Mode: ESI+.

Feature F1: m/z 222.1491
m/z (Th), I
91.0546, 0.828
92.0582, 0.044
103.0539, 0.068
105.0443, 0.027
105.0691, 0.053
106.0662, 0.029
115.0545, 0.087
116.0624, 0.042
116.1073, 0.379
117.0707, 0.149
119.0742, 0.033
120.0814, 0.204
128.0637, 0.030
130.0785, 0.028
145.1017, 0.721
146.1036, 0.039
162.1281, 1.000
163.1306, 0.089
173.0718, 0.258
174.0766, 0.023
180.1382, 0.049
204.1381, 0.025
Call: The ion is C13H20NO2+. Class: Benzene and substituted derivatives. It comes off at 324 s.
Peaks: 180.1382 C11H18NO+ | 162.1281 C11H16N+ | 145.1017 C11H13+ | 120.0814 C8H10N+ | 117.0707 C9H9+ | 116.1073 C6H14NO+ | 115.0545 C9H7+ | 103.0539 C8H7+ | 91.0546 C7H7+

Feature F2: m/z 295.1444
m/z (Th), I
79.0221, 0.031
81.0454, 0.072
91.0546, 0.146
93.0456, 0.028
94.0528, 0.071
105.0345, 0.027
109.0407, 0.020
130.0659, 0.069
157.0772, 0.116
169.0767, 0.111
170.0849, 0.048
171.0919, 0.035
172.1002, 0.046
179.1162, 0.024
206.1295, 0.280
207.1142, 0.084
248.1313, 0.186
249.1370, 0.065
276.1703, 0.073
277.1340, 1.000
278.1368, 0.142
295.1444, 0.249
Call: Likely formula C18H18N2O2 ([M+H]+, ion C18H19N2O2+). It comes off at 324 s.
Peaks: 295.1444 C18H19N2O2+ precursor | 277.1340 C18H17N2O+ | 248.1313 C17H16N2+• | 207.1142 C11H15N2O2+ | 169.0767 C11H9N2+ | 157.0772 C10H9N2+ | 130.0659 C9H8N+ | 91.0546 C7H7+ | 81.0454 C4H5N2+

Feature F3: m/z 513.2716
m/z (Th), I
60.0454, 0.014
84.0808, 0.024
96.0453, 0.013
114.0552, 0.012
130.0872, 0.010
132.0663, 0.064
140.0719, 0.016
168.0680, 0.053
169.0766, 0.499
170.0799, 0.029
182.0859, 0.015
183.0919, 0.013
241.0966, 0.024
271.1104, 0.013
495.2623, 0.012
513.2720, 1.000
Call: Unknown. It comes off at 325 s.

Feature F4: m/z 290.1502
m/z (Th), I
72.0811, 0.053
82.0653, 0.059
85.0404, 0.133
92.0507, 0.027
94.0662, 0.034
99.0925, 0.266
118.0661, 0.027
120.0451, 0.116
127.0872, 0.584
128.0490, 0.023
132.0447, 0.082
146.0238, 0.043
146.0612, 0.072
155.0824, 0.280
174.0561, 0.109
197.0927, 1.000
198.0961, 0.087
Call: Likely formula C15H19N3O3 ([M+H]+, ion C15H20N3O3+). It comes off at 325 s.
Peaks: 197.0927 C9H13N2O3+ | 174.0561 C10H8NO2+ | 155.0824 C7H11N2O2+ | 146.0612 C9H8NO+ | 132.0447 C8H6NO+ | 127.0872 C6H11N2O+ | 120.0451 C7H6NO+ | 99.0925 C5H11N2+ | 85.0404 C3H5N2O+ | 82.0653 C5H8N+ | 72.0811 C4H10N+

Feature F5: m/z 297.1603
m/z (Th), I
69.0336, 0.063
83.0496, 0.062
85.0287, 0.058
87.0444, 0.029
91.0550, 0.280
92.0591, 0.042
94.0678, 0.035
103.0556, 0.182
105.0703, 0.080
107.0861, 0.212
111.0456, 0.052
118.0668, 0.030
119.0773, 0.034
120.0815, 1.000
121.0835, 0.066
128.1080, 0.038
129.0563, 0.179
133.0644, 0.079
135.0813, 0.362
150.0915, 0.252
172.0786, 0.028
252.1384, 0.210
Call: The ion is C18H21N2O2+. It comes off at 327 s.
Candidates for C18H20N2O2 [M+H]+, with the chance of each: NC(Cc1ccccc1)C(=O)NC(C=O)Cc1ccccc1, p=12% | none of these, p=88%
Peaks: 252.1384 C17H18NO+ | 150.0915 C9H12NO+ | 135.0813 C9H11O+ | 120.0815 C8H10N+ | 107.0861 C8H11+ | 105.0703 C8H9+ | 103.0556 C8H7+ | 91.0550 C7H7+ | 85.0287 C4H5O2+ | 83.0496 C5H7O+ | 69.0336 C4H5O+

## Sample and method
Source: Streptomyces sp. BRA-346
Acquired on: ESI-qQTOF Impact II
Run details: dose: 100 ug/ml; medium: A1 medium; treatment: ampicillin
Project: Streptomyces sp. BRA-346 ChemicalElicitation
